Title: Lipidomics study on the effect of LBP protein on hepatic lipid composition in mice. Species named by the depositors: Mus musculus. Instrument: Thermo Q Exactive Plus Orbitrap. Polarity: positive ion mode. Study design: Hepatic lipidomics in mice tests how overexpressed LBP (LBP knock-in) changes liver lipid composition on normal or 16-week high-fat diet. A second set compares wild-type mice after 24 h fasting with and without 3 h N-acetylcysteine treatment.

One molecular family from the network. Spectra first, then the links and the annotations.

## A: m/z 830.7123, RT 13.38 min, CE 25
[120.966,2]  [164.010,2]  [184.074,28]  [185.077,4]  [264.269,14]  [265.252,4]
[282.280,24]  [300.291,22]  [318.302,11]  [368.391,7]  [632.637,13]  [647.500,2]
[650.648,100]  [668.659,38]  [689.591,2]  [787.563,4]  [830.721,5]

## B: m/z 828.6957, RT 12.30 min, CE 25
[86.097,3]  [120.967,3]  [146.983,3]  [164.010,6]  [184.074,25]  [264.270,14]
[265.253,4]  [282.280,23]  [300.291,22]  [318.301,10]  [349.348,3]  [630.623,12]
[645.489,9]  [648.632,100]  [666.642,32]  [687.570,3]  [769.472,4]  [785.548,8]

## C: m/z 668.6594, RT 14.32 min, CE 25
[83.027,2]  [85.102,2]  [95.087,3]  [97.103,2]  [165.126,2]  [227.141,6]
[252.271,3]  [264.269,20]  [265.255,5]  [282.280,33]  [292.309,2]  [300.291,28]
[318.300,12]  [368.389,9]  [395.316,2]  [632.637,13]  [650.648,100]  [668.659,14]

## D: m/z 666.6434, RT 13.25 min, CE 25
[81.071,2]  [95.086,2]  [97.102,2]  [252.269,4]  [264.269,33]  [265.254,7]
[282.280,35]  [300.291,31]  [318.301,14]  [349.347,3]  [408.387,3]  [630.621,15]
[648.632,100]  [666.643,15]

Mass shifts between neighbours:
A vs B: delta m/z 2.017, +H2
A vs C: delta m/z 162.053, +C6H10O5
C vs D: delta m/z 2.016, +H2

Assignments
A: Assigned ions: 668.659 C42H86NO4+, 650.648 C42H84NO3+, 282.280 C18H36NO+. Ion C48H96NO9+, likely [M+H]+ of C48H95NO9; structure open.
B: Fragment formulas: 666.642 C42H84NO4+, 648.632 C42H82NO3+. Lipid HexCer 42:1;O3 (C48H93NO9, [M+H]+); chains and positions are not fixed.
C: Ion C42H86NO4+, likely [M+H]+ of C42H85NO4; structure open.
D: Lipid Cer 42:1;O3 (C42H83NO4, [M+H]+), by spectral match.
